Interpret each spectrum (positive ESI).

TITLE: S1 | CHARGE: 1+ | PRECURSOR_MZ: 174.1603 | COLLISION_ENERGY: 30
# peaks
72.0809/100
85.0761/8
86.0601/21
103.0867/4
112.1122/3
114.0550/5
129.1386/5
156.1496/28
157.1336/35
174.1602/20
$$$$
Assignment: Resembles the [M+H]+ spectrum of a known compound (CCCC(=O)NCCCCNCCCN, m/z 216.2070); the precursor differs by -C3H6. (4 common, 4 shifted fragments) Formula C8H19N3O, [M+H]+. The formula is firmer than the structure. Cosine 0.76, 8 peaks. Retention time: 9.0 min.
Annotated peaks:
  72.0809 = C4H10N+
  86.0601 = C4H8NO+
  103.0867 = C4H11N2O+
  112.1122 = C7H14N+
  129.1386 = C7H17N2+
  157.1336 = C8H17N2O+
  174.1602 = precursor

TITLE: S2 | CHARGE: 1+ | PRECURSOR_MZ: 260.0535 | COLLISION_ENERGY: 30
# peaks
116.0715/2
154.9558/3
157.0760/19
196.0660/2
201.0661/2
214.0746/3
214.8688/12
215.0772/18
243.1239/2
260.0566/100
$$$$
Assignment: No confident match or formula. Retention time: 7.5 min.

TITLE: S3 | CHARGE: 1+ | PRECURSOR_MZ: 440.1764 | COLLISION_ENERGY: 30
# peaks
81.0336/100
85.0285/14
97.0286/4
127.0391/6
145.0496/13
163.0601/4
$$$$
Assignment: Likely formula C17H26O12 ([M+NH4]+, ion C17H30NO12+). Confidence 1.00. Retention time: 7.1 min.
Annotated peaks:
  81.0336 = C5H5O+
  85.0285 = C4H5O2+
  97.0286 = C5H5O2+
  127.0391 = C6H7O3+
  145.0496 = C6H9O4+

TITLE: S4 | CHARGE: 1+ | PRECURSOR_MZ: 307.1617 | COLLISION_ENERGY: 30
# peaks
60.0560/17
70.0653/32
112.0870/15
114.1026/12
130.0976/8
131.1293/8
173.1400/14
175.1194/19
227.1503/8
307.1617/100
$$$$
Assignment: Likely formula C11H22N4O6 ([M+H]+, ion C11H23N4O6+). Confidence 0.94. Retention time: 9.5 min.
Annotated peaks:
  70.0653 = C4H8N+
  112.0870 = C5H10N3+
  114.1026 = C5H12N3+
  130.0976 = C5H12N3O+
  131.1293 = C5H15N4+
  173.1400 = C7H17N4O+
  175.1194 = C6H15N4O2+
  227.1503 = C10H19N4O2+
  307.1617 = precursor

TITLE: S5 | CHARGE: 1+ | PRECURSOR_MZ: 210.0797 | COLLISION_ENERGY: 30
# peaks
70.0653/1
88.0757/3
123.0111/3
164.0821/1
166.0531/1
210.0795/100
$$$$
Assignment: Ion formula C7H16NO4S+; adduct and structure open. Confidence 1.00. Retention time: 6.7 min.
Annotated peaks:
  70.0653 = C4H8N+
  88.0757 = C4H10NO+
  123.0111 = C3H7O3S+
  166.0531 = C5H12NO3S+
  210.0795 = precursor

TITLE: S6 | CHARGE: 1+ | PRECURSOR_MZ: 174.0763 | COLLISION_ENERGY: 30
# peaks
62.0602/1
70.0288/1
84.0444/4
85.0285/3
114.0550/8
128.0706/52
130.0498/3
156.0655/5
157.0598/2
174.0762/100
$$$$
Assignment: Level 3: related to the [M+H]+ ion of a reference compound, CCC(NC(CC(=O)O)C(=O)O)C(=O)O, with -CH2O2 (-46.0055 Da). (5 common, 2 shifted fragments) Likely C7H11NO4, observed as [M+H]+. The scaffold is a hypothesis. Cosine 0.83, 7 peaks. Retention time: 8.4 min.
Annotated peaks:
  114.0550 = C5H8NO2+
  128.0706 = C6H10NO2+
  156.0655 = C7H10NO3+
  174.0762 = precursor

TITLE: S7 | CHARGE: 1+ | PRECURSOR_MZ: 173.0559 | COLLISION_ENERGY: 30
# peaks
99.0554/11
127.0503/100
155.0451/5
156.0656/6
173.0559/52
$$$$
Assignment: Likely formula C6H8N2O4 ([M+H]+, ion C6H9N2O4+). Confidence 0.91. Retention time: 8.0 min.
Annotated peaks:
  99.0554 = C4H7N2O+
  127.0503 = C5H7N2O2+
  155.0451 = C6H7N2O3+
  173.0559 = precursor

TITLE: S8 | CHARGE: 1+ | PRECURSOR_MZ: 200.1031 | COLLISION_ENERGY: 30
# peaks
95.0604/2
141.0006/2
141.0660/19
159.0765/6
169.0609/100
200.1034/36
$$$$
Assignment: Ion formula C8H14N3O3+; adduct and structure open. Confidence 0.99. Retention time: 7.9 min.
Annotated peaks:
  141.0660 = C6H9N2O2+
  159.0765 = C6H11N2O3+
  169.0609 = C7H9N2O3+
  200.1034 = precursor

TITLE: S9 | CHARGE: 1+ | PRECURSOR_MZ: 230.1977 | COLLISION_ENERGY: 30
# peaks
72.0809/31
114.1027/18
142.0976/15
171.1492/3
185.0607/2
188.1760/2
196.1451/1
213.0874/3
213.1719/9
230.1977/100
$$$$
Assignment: Likely formula C10H23N5O ([M+H]+, ion C10H24N5O+). Confidence 0.95. Retention time: 8.1 min.
Ranked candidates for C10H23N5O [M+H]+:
  CC(C)C(N)C(=O)NCCCCNC(=N)N (in silico), p=0.15
  CC(C)C(NC(=O)C(N)CCCN)C(=N)N, p=0.04
  N=C(NCCCCN)NCCCCNC=O (in silico), p=0.03
  not listed, p=0.78
Annotated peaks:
  72.0809 = C4H10N+
  114.1027 = C5H12N3+
  142.0976 = C6H12N3O+
  171.1492 = C9H19N2O+
  188.1760 = C9H22N3O+
  213.1719 = C10H21N4O+
  230.1977 = precursor

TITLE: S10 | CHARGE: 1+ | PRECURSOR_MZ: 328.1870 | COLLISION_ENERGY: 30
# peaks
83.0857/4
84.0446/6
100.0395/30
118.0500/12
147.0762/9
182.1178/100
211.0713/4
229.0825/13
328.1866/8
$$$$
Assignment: Likely formula C15H25N3O5 ([M+H]+, ion C15H26N3O5+). Class: Carboxylic acids and derivatives. Confidence 0.98. Retention time: 6.7 min.
Ranked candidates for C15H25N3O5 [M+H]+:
  NC(=O)CCC(NC(=O)CCC(=O)NC1CCCCC1)C(=O)O (in silico), p=0.22
  not listed, p=0.78
Annotated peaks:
  83.0857 = C6H11+
  84.0446 = C4H6NO+
  100.0395 = C4H6NO2+
  118.0500 = C4H8NO3+
  147.0762 = C5H11N2O3+
  182.1178 = C10H16NO2+
  229.0825 = C9H13N2O5+
  328.1866 = precursor

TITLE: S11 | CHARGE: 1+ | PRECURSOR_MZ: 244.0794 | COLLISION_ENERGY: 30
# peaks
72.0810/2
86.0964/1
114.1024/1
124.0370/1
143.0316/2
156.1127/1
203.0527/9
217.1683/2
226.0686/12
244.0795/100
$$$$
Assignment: Likely formula C8H15NO6 ([M+Na]+, ion C8H15NNaO6+). Class: Organooxygen compounds. Confidence 0.96. Retention time: 7.4 min.
Ranked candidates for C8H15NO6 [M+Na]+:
  N#CCC(O)C(O)C(O)C(O)C(O)CO (in silico), p=0.15
  N-Acetyl-D-Mannosamine, CC(=O)NC(C=O)C(O)C(O)C(O)CO, p=0.13
  N-acetylglucosamine, CC(=O)NC1C(O)OC(CO)C(O)C1O, p=0.06
  not listed, p=0.66
Annotated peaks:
  72.0810 = C4H10N+
  86.0964 = C5H12N+
  124.0370 = C4H7NNaO2+
  143.0316 = C4H8NaO4+
  203.0527 = C6H12NaO6+
  226.0686 = C8H13NNaO5+
  244.0795 = precursor

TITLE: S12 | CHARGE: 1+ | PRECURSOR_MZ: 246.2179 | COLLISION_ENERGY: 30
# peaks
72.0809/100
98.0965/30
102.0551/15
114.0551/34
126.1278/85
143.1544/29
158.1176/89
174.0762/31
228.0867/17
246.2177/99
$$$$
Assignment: Likely formula C12H27N3O2 ([M+H]+, ion C12H28N3O2+). Confidence 0.97. Retention time: 9.8 min.
Annotated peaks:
  72.0809 = C4H10N+
  98.0965 = C6H12N+
  102.0551 = C4H8NO2+
  114.0551 = C5H8NO2+
  126.1278 = C8H16N+
  143.1544 = C8H19N2+
  158.1176 = C8H16NO2+
  246.2177 = precursor

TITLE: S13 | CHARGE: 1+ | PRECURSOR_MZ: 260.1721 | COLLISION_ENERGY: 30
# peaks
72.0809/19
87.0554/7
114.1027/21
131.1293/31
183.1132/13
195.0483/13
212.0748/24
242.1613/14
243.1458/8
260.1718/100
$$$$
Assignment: Likely formula C10H21N5O3 ([M+H]+, ion C10H22N5O3+). Confidence 1.00. Retention time: 9.2 min.
Ranked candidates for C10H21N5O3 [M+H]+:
  N=C(N)NCCCCNC(=O)CCC(N)C(=O)O (in silico), p=0.22
  not listed, p=0.78
Annotated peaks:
  72.0809 = C4H10N+
  87.0554 = C3H7N2O+
  114.1027 = C5H12N3+
  131.1293 = C5H15N4+
  183.1132 = C9H15N2O2+
  242.1613 = C10H20N5O2+
  243.1458 = C10H19N4O3+
  260.1718 = precursor

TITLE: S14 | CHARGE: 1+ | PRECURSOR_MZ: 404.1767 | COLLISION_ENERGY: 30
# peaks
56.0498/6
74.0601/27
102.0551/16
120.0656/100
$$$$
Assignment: Ion formula probably C14H30NO12+. Confidence 0.67. Retention time: 8.1 min.
Annotated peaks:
  56.0498 = C3H6N+
  74.0601 = C3H8NO+
  102.0551 = C4H8NO2+
  120.0656 = C4H10NO3+

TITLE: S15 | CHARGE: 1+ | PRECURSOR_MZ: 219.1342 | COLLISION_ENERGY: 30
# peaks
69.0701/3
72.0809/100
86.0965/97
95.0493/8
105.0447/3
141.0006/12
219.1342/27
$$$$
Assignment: Ion formula C9H19N2O4+; adduct and structure open. Class: Carboxylic acids and derivatives. Confidence 1.00. Retention time: 7.9 min.
Annotated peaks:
  72.0809 = C4H10N+
  86.0965 = C5H12N+
  95.0493 = C6H7O+
  219.1342 = precursor

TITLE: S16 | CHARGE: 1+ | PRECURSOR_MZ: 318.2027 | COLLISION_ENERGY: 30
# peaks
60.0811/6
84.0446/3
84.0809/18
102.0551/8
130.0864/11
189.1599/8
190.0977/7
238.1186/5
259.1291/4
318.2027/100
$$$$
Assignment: Likely formula C14H27N3O5 ([M+H]+, ion C14H28N3O5+). Class: Carboxylic acids and derivatives. Confidence 0.76. Retention time: 9.5 min.
Annotated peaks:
  60.0811 = C3H10N+
  84.0446 = C4H6NO+
  84.0809 = C5H10N+
  102.0551 = C4H8NO2+
  130.0864 = C6H12NO2+
  189.1599 = C9H21N2O2+
  238.1186 = C11H16N3O3+
  259.1291 = C11H19N2O5+
  318.2027 = precursor

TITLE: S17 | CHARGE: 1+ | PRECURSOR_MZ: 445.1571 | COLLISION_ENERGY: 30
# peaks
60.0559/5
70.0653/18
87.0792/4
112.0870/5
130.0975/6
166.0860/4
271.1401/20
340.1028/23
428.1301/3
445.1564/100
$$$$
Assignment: Ion formula probably C17H25N4O10+. Confidence 0.81. Retention time: 7.8 min.
Annotated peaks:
  70.0653 = C4H8N+
  112.0870 = C5H10N3+
  130.0975 = C5H12N3O+
  166.0860 = C9H12NO2+
  271.1401 = C11H19N4O4+
  340.1028 = C15H18NO8+
  428.1301 = C17H22N3O10+
  445.1564 = precursor

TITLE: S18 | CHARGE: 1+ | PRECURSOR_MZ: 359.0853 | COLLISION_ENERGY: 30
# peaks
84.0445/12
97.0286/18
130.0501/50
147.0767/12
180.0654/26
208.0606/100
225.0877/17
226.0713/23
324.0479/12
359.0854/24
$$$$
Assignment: Likely formula C10H19N2O10P ([M+H]+, ion C10H20N2O10P+). Confidence 0.97. Retention time: 9.9 min.
Ranked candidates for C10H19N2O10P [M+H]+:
  NC(=O)CCC(NCC(=O)C(O)C(O)COP(=O)(O)O)C(=O)O (in silico), p=0.21
  NC(=O)CCC(NC1OC(COP(=O)(O)O)C(O)C1O)C(=O)O, p=0.05
  not listed, p=0.74
Annotated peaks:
  84.0445 = C4H6NO+
  97.0286 = C5H5O2+
  130.0501 = C5H8NO3+
  147.0767 = C5H11N2O3+
  180.0654 = C9H10NO3+
  324.0479 = C10H15NO9P+
  359.0854 = precursor

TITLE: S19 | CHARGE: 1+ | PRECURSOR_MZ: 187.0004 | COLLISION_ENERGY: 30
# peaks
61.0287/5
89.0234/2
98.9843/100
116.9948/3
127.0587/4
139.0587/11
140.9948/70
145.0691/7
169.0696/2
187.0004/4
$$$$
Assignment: Formula C3H7O7P, ion [M+H]+. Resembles 3-phosphoglyceric acid (O=C(O)C(O)COP(=O)(O)O) but not peak for peak; possibly an isomer. The spectrum does not separate it from 2-phosphoglyceric acid (O=C(O)C(CO)OP(=O)(O)O). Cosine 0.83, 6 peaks. Retention time: 9.9 min.
Annotated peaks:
  61.0287 = C2H5O2+
  89.0234 = C3H5O3+
  98.9843 = H4O4P+
  116.9948 = H6O5P+
  140.9948 = C2H6O5P+
  187.0004 = precursor

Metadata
Species: Arabidopsis thaliana
Mass spectrometer: Thermo Q Exactive HF hybrid Orbitrap
Material: plant tissue
Method: HILIC amide, positive mode
Title: Arabidopsis Nit1 knockout metabolomics
Repository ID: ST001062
